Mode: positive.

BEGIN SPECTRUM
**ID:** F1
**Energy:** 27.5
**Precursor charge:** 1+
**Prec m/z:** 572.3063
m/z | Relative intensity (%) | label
572.3082 | 100 | C28H46NO11+ (precursor)
410.2531 | 36 | C22H36NO6+
392.2423 | 34 | C22H34NO5+
360.2162 | 27 | C21H30NO4+
378.2268 | 21 | C21H32NO5+
85.0290 | 20 | C4H5O2+
554.2941 | 18 | C28H44NO10+ (loss of H2O)
69.0342 | 11 | C4H5O+
328.1906 | 10 | 
97.0287 | 9 | C5H5O2+
80.0501 | 6 | C5H6N+
81.0343 | 6 | C5H5O+
91.0547 | 6 | C7H7+
129.0700 | 6 | C10H9+
374.2320 | 6 | C22H32NO4+
86.0605 | 5 | C4H8NO+
296.1640 | 5 | C19H22NO2+
70.0658 | 5 | C4H8N+
END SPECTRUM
Composition C28H46NO11+; not identified further. Estimated probability 0.91.

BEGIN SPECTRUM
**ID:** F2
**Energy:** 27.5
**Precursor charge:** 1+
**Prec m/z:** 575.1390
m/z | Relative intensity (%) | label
109.0286 | 100 | C6H5O2+
127.0390 | 55 | C6H7O3+
81.0340 | 26 | C5H5O+
169.0493 | 18 | C8H9O4+
97.0288 | 13 | C5H5O2+
229.0704 | 8 | C10H13O6+
99.0443 | 6 | C5H7O2+
139.0389 | 5 | C7H7O3+
85.0289 | 5 | C4H5O2+
287.0538 | 4 | 
53.0394 | 4 | C4H5+
END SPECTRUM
Composition C27H27O14+; not identified further. Likely class: Flavonoids. Estimated probability 1.00.

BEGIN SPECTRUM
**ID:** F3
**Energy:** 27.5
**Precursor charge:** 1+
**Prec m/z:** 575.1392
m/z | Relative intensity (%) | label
109.0286 | 100 | C6H5O2+
287.0546 | 67 | C15H11O6+
81.0341 | 40 | C5H5O+
127.0390 | 15 | C6H7O3+
97.0288 | 15 | C5H5O2+
169.0493 | 9 | C8H9O4+
69.0342 | 8 | C4H5O+
53.0394 | 6 | C4H5+
139.0388 | 5 | C7H7O3+
229.0699 | 5 | C10H13O6+
153.0179 | 4 | 
END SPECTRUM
Composition C27H27O14+; not identified further. Likely class: Flavonoids. Estimated probability 1.00.

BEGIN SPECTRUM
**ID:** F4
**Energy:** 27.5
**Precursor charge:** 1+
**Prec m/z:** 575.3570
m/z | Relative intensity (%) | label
575.3583 | 100 | C33H51O8+ (precursor)
93.0703 | 76 | C7H9+
223.1326 | 76 | C13H19O3+
275.2002 | 76 | C18H27O2+
95.0496 | 74 | C6H7O+
79.0548 | 73 | C6H7+
67.0550 | 68 | C5H7+
81.0705 | 65 | C6H9+
91.0547 | 65 | C7H7+
163.1116 | 64 | C11H15O+
107.0857 | 58 | C8H11+
55.0550 | 58 | C4H7+
145.1010 | 45 | C11H13+
105.0701 | 44 | C8H9+
293.2110 | 38 | C18H29O3+
83.0861 | 38 | C6H11+
95.0859 | 37 | C7H11+
83.0497 | 36 | C5H7O+
END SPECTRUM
Ion formula probably C33H51O8+. Estimated probability 0.90.

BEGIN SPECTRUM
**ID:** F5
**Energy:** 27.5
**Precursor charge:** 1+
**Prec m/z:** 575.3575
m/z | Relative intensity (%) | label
81.0704 | 100 | C6H9+
291.1949 | 83 | C18H27O3+
79.0548 | 53 | C6H7+
109.0650 | 49 | C7H9O+
91.0547 | 39 | C7H7+
81.0341 | 35 | C5H5O+
119.0856 | 34 | C9H11+
67.0549 | 34 | C5H7+
273.1844 | 33 | C18H25O2+
93.0703 | 33 | C7H9+
95.0496 | 31 | C6H7O+
105.0701 | 28 | C8H9+
55.0550 | 24 | C4H7+
575.3579 | 24 | C33H51O8+ (precursor)
95.0858 | 19 | C7H11+
557.3472 | 19 | C33H49O7+ (loss of H2O)
107.0857 | 18 | C8H11+
83.0861 | 18 | C6H11+
END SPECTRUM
Composition C33H51O8+; not identified further. Estimated probability 0.93.

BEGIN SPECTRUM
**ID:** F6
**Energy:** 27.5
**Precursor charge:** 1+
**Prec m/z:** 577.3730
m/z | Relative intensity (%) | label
95.0495 | 100 | C6H7O+
577.3735 | 79 | C33H53O8+ (precursor)
91.0546 | 77 | C7H7+
81.0340 | 76 | C5H5O+
67.0549 | 73 | C5H7+
79.0548 | 72 | C6H7+
81.0704 | 71 | C6H9+
275.2003 | 69 | C18H27O2+
93.0702 | 66 | C7H9+
223.1323 | 64 | C13H19O3+
211.1324 | 63 | C12H19O3+
193.1221 | 59 | C12H17O2+
55.0550 | 58 | C4H7+
105.0701 | 57 | C8H9+
83.0861 | 53 | C6H11+
107.0858 | 44 | C8H11+
119.0856 | 42 | C9H11+
293.2102 | 40 | C18H29O3+
END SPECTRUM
Composition C33H53O8+; not identified further. Estimated probability 0.96.

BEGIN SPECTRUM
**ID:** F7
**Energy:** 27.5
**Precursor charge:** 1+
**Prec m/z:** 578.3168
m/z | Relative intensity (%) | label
381.2268 | 100 | C21H33O6+
81.0704 | 16 | C6H9+
289.1793 | 15 | C18H25O3+
79.0547 | 13 | C6H7+
69.0706 | 11 | C5H9+
193.1221 | 11 | C12H17O2+
55.0551 | 10 | C4H7+
93.0703 | 10 | C7H9+
135.0805 | 10 | C9H11O+
91.0546 | 9 | C7H7+
107.0861 | 9 | C8H11+
67.0549 | 8 | C5H7+
97.1015 | 7 | C7H13+
105.0703 | 7 | C8H9+
119.0858 | 7 | C9H11+
363.2167 | 7 | 
83.0863 | 6 | C6H11+
95.0495 | 6 | C6H7O+
END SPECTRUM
Likely formula C27H44O12 ([M+NH4]+, ion C27H48NO12+). Estimated probability 0.98.

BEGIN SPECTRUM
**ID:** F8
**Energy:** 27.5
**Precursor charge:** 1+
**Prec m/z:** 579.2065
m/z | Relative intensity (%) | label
167.0701 | 100 | C9H11O3+
579.2071 | 34 | C28H35O13+ (precursor)
181.0493 | 23 | C9H9O4+
173.0595 | 20 | C11H9O2+
387.1431 | 16 | C21H23O7+
417.1541 | 10 | C22H25O8+
145.0647 | 9 | C10H9O+
117.0700 | 6 | C9H9+
123.0442 | 6 | C7H7O2+
155.0600 | 5 | 
233.0806 | 5 | C13H13O4+
235.0964 | 4 | 
205.0855 | 4 | 
115.0542 | 3 | 
END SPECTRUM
Composition C28H35O13+; not identified further. Likely class: Lignan glycosides. Estimated probability 1.00.

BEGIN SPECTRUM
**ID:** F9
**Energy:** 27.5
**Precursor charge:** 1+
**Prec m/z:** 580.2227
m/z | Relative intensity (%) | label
177.0544 | 100 | C10H9O3+
145.0282 | 42 | C9H5O2+
287.0546 | 15 | C15H11O6+
117.0336 | 14 | C8H5O+
239.0912 | 6 | C12H15O5+
149.0598 | 6 | C9H9O2+
89.0390 | 5 | C7H5+
339.1075 | 3 | 
END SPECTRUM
Likely formula C24H34O15 ([M+NH4]+, ion C24H38NO15+). Estimated probability 0.95.

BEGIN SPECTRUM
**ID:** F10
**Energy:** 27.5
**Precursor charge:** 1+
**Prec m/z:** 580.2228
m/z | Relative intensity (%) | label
177.0544 | 100 | C10H9O3+
145.0282 | 45 | C9H5O2+
117.0335 | 12 | C8H5O+
339.1068 | 11 | C16H19O8+
321.0968 | 5 | 
81.0341 | 4 | 
149.0596 | 4 | 
105.0337 | 3 | 
END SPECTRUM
Likely formula C24H34O15 ([M+NH4]+, ion C24H38NO15+). Estimated probability 0.96.

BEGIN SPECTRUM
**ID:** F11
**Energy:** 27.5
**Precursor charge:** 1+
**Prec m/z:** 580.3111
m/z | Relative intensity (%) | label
580.3108 | 100 | C30H46NO10+ (precursor)
418.2581 | 86 | C24H36NO5+
340.2265 | 76 | C22H30NO2+
358.2371 | 28 | C22H32NO3+
312.1951 | 11 | C20H26NO2+
400.2473 | 10 | C24H34NO4+
58.0654 | 7 | C3H8N+
287.0545 | 6 | C15H11O6+
72.0815 | 5 | C4H10N+
419.2612 | 4 | 
341.2300 | 3 | 
END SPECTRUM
Likely formula C30H45NO10 ([M+H]+, ion C30H46NO10+). Likely class: Prenol lipids. Estimated probability 0.92.

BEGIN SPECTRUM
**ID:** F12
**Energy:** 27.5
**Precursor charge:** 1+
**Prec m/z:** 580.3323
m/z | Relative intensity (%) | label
60.0452 | 100 | C2H6NO+
332.2791 | 58 | C18H38NO4+
580.3322 | 56 | C27H50NO12+ (precursor)
85.0290 | 19 | C4H5O2+
314.2685 | 19 | C18H36NO3+
69.0342 | 15 | C4H5O+
127.0389 | 13 | C6H7O3+
67.0550 | 11 | C5H7+
81.0341 | 11 | C5H5O+
81.0704 | 10 | C6H9+
95.0858 | 10 | C7H11+
109.0286 | 10 | C6H5O2+
296.2581 | 9 | C18H34NO2+
278.2477 | 8 | C18H32NO+
79.0548 | 7 | C6H7+
87.0082 | 7 | C3H3O3+
97.0290 | 7 | C5H5O2+
91.0548 | 6 | C7H7+
END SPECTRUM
Composition C27H50NO12+; not identified further. Estimated probability 0.98.

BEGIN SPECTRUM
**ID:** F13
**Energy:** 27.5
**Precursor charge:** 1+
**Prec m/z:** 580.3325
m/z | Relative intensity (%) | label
291.1950 | 100 | C18H27O3+
365.2320 | 88 | 
81.0705 | 65 | C6H9+
383.2435 | 64 | C21H35O6+
79.0548 | 38 | C6H7+
93.0704 | 35 | C7H9+
273.1846 | 33 | C18H25O2+
67.0550 | 30 | C5H7+
95.0496 | 27 | C6H7O+
107.0859 | 27 | C8H11+
123.0805 | 26 | C8H11O+
189.1121 | 25 | C9H17O4+
119.0859 | 24 | C9H11+
91.0546 | 23 | C7H7+
125.0961 | 22 | C8H13O+
55.0550 | 22 | C4H7+
105.0701 | 21 | C8H9+
163.1117 | 21 | C11H15O+
END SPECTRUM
Likely formula C27H46O12 ([M+NH4]+, ion C27H50NO12+). Estimated probability 0.99.

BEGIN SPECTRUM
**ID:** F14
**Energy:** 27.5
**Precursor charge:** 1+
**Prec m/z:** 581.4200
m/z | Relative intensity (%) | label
581.4179 | 100 | C37H57O5+ (precursor)
67.0549 | 26 | C5H7+
81.0704 | 25 | C6H9+
133.1011 | 23 | C10H13+
93.0703 | 23 | C7H9+
105.0701 | 22 | C8H9+
119.0856 | 21 | C9H11+
79.0548 | 20 | C6H7+
157.1011 | 19 | C12H13+
91.0547 | 18 | C7H7+
95.0859 | 18 | C7H11+
145.1009 | 17 | C11H13+
107.0857 | 16 | C8H11+
183.1165 | 16 | C14H15+
143.0853 | 16 | C11H11+
131.0854 | 15 | C10H11+
69.0706 | 15 | C5H9+
169.1012 | 15 | C13H13+
END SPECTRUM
Composition C37H57O5+; not identified further. Estimated probability 0.99.

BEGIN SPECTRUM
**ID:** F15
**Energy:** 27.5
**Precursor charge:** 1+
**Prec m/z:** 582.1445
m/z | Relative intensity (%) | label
137.0232 | 100 | C7H5O3+
166.0497 | 93 | C8H8NO3+
302.0655 | 69 | C15H12NO6+
198.0758 | 43 | C9H12NO4+
81.0341 | 31 | C5H5O+
85.0290 | 29 | C4H5O2+
109.0287 | 29 | C6H5O2+
127.0390 | 29 | C6H7O3+
334.0913 | 25 | C16H16NO7+
69.0342 | 19 | C4H5O+
87.0082 | 14 | C3H3O3+
97.0288 | 14 | C5H5O2+
213.0392 | 13 | C9H9O6+
145.0493 | 9 | C6H9O4+
159.0289 | 9 | C6H7O5+
53.0394 | 9 | C4H5+
99.0443 | 7 | C5H7O2+
138.0550 | 7 | C7H8NO2+
END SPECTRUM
Composition C25H28NO15+; not identified further. Estimated probability 0.99.

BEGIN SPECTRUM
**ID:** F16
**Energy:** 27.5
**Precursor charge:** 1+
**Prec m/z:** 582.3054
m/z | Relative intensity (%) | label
582.3051 | 100 | C33H44NO8+ (precursor)
340.2266 | 42 | C22H30NO2+
442.2585 | 33 | C26H36NO5+
564.2947 | 24 | C33H42NO7+ (loss of H2O)
382.2370 | 10 | C24H32NO3+
322.2160 | 8 | C22H28NO+
58.0659 | 6 | C3H8N+
105.0338 | 4 | C7H5O+
312.1959 | 3 | C20H26NO2+
105.0703 | 3 | C8H9+
181.1010 | 3 | C14H13+
169.1008 | 2 | C13H13+
167.0854 | 2 | C13H11+
72.0814 | 2 | C4H10N+
179.0854 | 2 | C14H11+
294.1848 | 2 | C20H24NO+
93.0702 | 2 | C7H9+
84.0812 | 2 | C5H10N+
END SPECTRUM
Level 4: C33H44NO8+.

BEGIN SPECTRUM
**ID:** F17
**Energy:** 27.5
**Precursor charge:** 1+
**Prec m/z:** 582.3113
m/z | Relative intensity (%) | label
95.0496 | 100 | C6H7O+
235.1689 | 84 | C15H23O2+
143.1066 | 61 | C8H15O2+
107.0857 | 56 | C8H11+
93.0702 | 44 | C7H9+
253.1794 | 44 | C15H25O3+
217.1584 | 43 | C15H21O+
69.0342 | 41 | C4H5O+
127.0753 | 33 | C7H11O2+
71.0498 | 32 | C4H7O+
99.0808 | 31 | C6H11O+
125.0960 | 29 | C8H13O+
145.1010 | 29 | C11H13+
131.0855 | 27 | C10H11+
133.0497 | 27 | C5H9O4+
85.0291 | 26 | C4H5O2+
105.0701 | 25 | C8H9+
109.1017 | 24 | C8H13+
END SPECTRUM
Likely formula C26H44O13 ([M+NH4]+, ion C26H48NO13+). Estimated probability 0.99.

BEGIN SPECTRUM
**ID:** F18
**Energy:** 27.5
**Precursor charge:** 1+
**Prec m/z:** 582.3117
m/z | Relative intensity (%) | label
235.1691 | 100 | C15H23O2+
95.0496 | 98 | C6H7O+
143.1066 | 68 | C8H15O2+
107.0858 | 48 | C8H11+
253.1799 | 46 | C15H25O3+
217.1584 | 43 | C15H21O+
93.0704 | 36 | C7H9+
99.0808 | 35 | C6H11O+
69.0342 | 33 | C4H5O+
133.0495 | 31 | C5H9O4+
71.0499 | 31 | C4H7O+
81.0705 | 29 | C6H9+
125.0962 | 29 | C8H13O+
105.0701 | 29 | C8H9+
127.0754 | 28 | C7H11O2+
109.1015 | 28 | C8H13+
85.0289 | 28 | C4H5O2+
97.0287 | 28 | C5H5O2+
END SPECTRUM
Likely formula C26H44O13 ([M+NH4]+, ion C26H48NO13+). Estimated probability 0.99.

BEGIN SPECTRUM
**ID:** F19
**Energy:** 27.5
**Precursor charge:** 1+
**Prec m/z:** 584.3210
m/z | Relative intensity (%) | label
584.3207 | 100 | C33H46NO8+ (precursor)
444.2739 | 36 | C26H38NO5+
462.2848 | 26 | C26H40NO6+
412.2466 | 8 | C22H36O7+•
105.0337 | 8 | C7H5O+
416.2415 | 5 | C21H36O8+•
58.0659 | 4 | C3H8N+
430.2580 | 4 | C25H36NO5+
91.0547 | 3 | C7H7+
102.0918 | 3 | C5H12NO+
108.0811 | 3 | C7H10N+
72.0814 | 2 | C4H10N+
95.0497 | 2 | C6H7O+
75.0447 | 2 | C3H7O2+
105.0704 | 2 | C8H9+
178.1233 | 2 | C11H16NO+
203.0859 | 2 | C16H11+
445.2771 | 2 | 
END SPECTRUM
Ion formula probably C33H46NO8+. Likely class: Prenol lipids. Estimated probability 0.89.

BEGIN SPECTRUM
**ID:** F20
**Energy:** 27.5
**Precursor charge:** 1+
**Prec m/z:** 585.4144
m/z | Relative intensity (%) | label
275.2003 | 100 | C18H27O2+
293.2108 | 58 | C18H29O3+
81.0705 | 22 | C6H9+
91.0548 | 19 | C7H7+
67.0550 | 19 | C5H7+
105.0702 | 18 | C8H9+
95.0497 | 17 | C6H7O+
95.0861 | 16 | C7H11+
163.1117 | 16 | C11H15O+
257.1892 | 15 | C18H25O+
83.0862 | 15 | C6H11+
79.0548 | 15 | C6H7+
93.0703 | 15 | C7H9+
149.0961 | 15 | C10H13O+
55.0550 | 13 | C4H7+
119.0855 | 13 | C9H11+
133.1011 | 12 | C10H13+
223.1319 | 12 | 
END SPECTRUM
Composition C36H57O6+; not identified further. Estimated probability 0.94.

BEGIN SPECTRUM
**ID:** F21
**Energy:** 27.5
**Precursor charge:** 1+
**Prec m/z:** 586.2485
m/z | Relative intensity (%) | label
137.0595 | 100 | C8H9O2+
167.0701 | 88 | C9H11O3+
217.0856 | 71 | C13H13O3+
371.1484 | 56 | 
353.1375 | 45 | 
187.0751 | 41 | C12H11O2+
341.1381 | 32 | 
175.0752 | 31 | C11H11O2+
107.0494 | 22 | C7H7O+
189.0905 | 18 | C12H13O2+
157.0643 | 17 | C11H9O+
129.0697 | 17 | C10H9+
321.1115 | 16 | C20H17O4+
205.0858 | 12 | C12H13O3+
247.0970 | 12 | C14H15O4+
159.0799 | 11 | C11H11O+
261.0901 | 11 | 
79.0548 | 10 | C6H7+
END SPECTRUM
Likely formula C27H36O13 ([M+NH4]+, ion C27H40NO13+). Likely class: Lignan glycosides. Estimated probability 1.00.

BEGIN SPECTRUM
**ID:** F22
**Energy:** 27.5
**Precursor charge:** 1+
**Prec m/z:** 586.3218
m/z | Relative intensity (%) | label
586.3213 | 100 | C29H48NO11+ (precursor)
424.2689 | 22 | C23H38NO6+
568.3109 | 17 | C29H46NO10+ (loss of H2O)
406.2578 | 9 | C23H36NO5+
85.0289 | 8 | C4H5O2+
69.0342 | 6 | C4H5O+
58.0659 | 5 | C3H8N+
114.0915 | 4 | C6H12NO+
108.0810 | 4 | C7H10N+
374.2323 | 4 | C22H32NO4+
97.0287 | 3 | C5H5O2+
392.2422 | 3 | C22H34NO5+
96.0813 | 3 | C6H10N+
56.0503 | 2 | C3H6N+
91.0548 | 2 | C7H7+
61.0291 | 2 | C2H5O2+
81.0341 | 2 | C5H5O+
87.0446 | 2 | C4H7O2+
END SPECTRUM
Composition C29H48NO11+; not identified further. Estimated probability 1.00.

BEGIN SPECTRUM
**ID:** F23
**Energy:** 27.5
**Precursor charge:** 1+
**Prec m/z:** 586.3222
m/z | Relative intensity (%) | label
586.3220 | 100 | C29H48NO11+ (precursor)
424.2690 | 22 | C23H38NO6+
568.3109 | 21 | C29H46NO10+ (loss of H2O)
406.2577 | 10 | C23H36NO5+
85.0290 | 7 | C4H5O2+
58.0659 | 7 | C3H8N+
69.0342 | 5 | C4H5O+
108.0810 | 5 | C7H10N+
392.2425 | 5 | C22H34NO5+
56.0503 | 4 | C3H6N+
374.2329 | 4 | C22H32NO4+
97.0288 | 3 | C5H5O2+
71.0499 | 3 | C4H7O+
129.0701 | 3 | C10H9+
131.0855 | 3 | C10H11+
155.0857 | 3 | C12H11+
72.0815 | 2 | C4H10N+
114.0918 | 2 | C6H12NO+
END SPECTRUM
Composition C29H48NO11+; not identified further. Estimated probability 1.00.

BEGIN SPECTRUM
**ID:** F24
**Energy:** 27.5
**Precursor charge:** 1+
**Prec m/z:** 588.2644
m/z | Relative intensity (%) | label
211.0962 | 100 | C11H15O4+
193.0858 | 58 | C11H13O3+
70.0658 | 28 | 
112.0759 | 22 | 
105.0702 | 19 | C8H9+
133.0647 | 17 | C9H9O+
165.0911 | 14 | C10H13O2+
140.0704 | 12 | 
150.0674 | 11 | C9H10O2+•
163.0752 | 10 | C10H11O2+
167.0701 | 9 | C9H11O3+
137.0595 | 8 | C8H9O2+
131.0493 | 7 | C9H7O+
91.0547 | 6 | C7H7+
103.0546 | 6 | C8H7+
118.0414 | 6 | 
151.0751 | 5 | C9H11O2+
133.0286 | 5 | C8H5O2+
END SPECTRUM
Composition C27H42NO13+; not identified further. Likely class: Lignan glycosides. Estimated probability 1.00.

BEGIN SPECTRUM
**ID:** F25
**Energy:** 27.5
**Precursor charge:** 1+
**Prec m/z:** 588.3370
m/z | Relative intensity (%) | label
105.0338 | 100 | C7H5O+
109.1014 | 74 | C8H13+
85.0289 | 53 | C4H5O2+
287.2368 | 52 | C20H31O+
127.0393 | 34 | C6H7O3+
105.0188 | 32 | C3H5O4+
269.2269 | 30 | C20H29+
95.0859 | 25 | C7H11+
97.0288 | 24 | C5H5O2+
305.2462 | 21 | 
69.0341 | 19 | C4H5O+
145.0491 | 19 | C6H9O4+
67.0550 | 18 | C5H7+
231.0498 | 17 | C9H11O7+
81.0342 | 16 | C5H5O+
87.0082 | 15 | C3H3O3+
570.2643 | 14 | 
58.0658 | 14 | 
END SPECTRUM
Likely formula C29H46O11 ([M+NH4]+, ion C29H50NO11+). Likely class: Prenol lipids. Estimated probability 0.94.

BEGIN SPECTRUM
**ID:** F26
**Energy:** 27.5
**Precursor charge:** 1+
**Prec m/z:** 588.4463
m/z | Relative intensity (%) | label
313.2732 | 100 | C19H37O3+
57.0707 | 45 | C4H9+
163.1116 | 44 | C11H15O+
521.3854 | 42 | C31H53O6+ (loss of CH9NO2)
241.1429 | 42 | C13H21O4+
315.1792 | 42 | C16H27O6+
71.0862 | 41 | C5H11+
81.0706 | 37 | C6H9+
111.0443 | 37 | C6H7O2+
95.0860 | 36 | C7H11+
223.1328 | 34 | C13H19O3+
67.0549 | 34 | C5H7+
553.4077 | 33 | 
93.0704 | 30 | C7H9+
145.1010 | 29 | C11H13+
79.0548 | 28 | C6H7+
81.0341 | 26 | C5H5O+
85.1017 | 24 | C6H13+
END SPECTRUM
Likely formula C32H58O8 ([M+NH4]+, ion C32H62NO8+). Estimated probability 1.00.

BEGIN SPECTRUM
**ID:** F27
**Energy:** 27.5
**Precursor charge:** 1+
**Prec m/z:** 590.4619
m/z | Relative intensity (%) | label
267.1589 | 100 | C15H23O4+
81.0341 | 97 | C5H5O+
313.2735 | 86 | C19H37O3+
505.3878 | 57 | C31H53O5+ (loss of CH11NO3)
57.0707 | 52 | C4H9+
71.0862 | 42 | C5H11+
95.0858 | 39 | C7H11+
83.0861 | 36 | C6H11+
85.1018 | 35 | C6H13+
193.1223 | 32 | C12H17O2+
81.0704 | 32 | C6H9+
89.0602 | 23 | 
67.0549 | 20 | C5H7+
57.0343 | 19 | C3H5O+
105.0701 | 19 | C8H9+
79.0551 | 19 | C6H7+
95.0500 | 19 | C6H7O+
121.1013 | 18 | C9H13+
END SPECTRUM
Likely formula C32H60O8 ([M+NH4]+, ion C32H64NO8+). Estimated probability 0.93.

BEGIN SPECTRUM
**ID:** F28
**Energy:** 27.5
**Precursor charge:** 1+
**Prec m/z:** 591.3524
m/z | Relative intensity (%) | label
81.0704 | 100 | C6H9+
291.1950 | 97 | C18H27O3+
79.0548 | 58 | C6H7+
109.0650 | 40 | C7H9O+
283.1537 | 40 | C15H23O5+
93.0703 | 32 | C7H9+
67.0550 | 31 | C5H7+
91.0547 | 31 | C7H7+
119.0856 | 31 | C9H11+
273.1847 | 30 | C18H25O2+
573.3416 | 24 | C33H49O8+ (loss of H2O)
55.0550 | 24 | C4H7+
105.0701 | 23 | C8H9+
145.1010 | 23 | C11H13+
95.0496 | 22 | C6H7O+
107.0857 | 20 | C8H11+
163.1115 | 20 | C11H15O+
117.0700 | 19 | C9H9+
END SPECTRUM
Composition C33H51O9+; not identified further. Estimated probability 0.93.

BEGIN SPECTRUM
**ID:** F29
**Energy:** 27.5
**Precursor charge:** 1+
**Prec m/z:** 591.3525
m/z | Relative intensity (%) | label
81.0704 | 100 | C6H9+
79.0548 | 71 | C6H7+
67.0549 | 65 | C5H7+
291.1947 | 57 | C18H27O3+
91.0547 | 51 | C7H7+
93.0703 | 49 | C7H9+
95.0496 | 46 | C6H7O+
55.0550 | 44 | C4H7+
163.1116 | 42 | C11H15O+
273.1848 | 41 | C18H25O2+
145.1011 | 38 | C11H13+
283.1533 | 36 | C15H23O5+
107.0857 | 35 | C8H11+
83.0498 | 35 | C5H7O+
105.0701 | 33 | C8H9+
591.3592 | 32 | C33H51O9+ (precursor)
123.0803 | 31 | C8H11O+
119.0857 | 29 | C9H11+
END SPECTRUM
Composition C33H51O9+; not identified further. Estimated probability 0.93.

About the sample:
Source given for the study: Aconitum carmichaelii
Acquired on: Q Exactive
Study: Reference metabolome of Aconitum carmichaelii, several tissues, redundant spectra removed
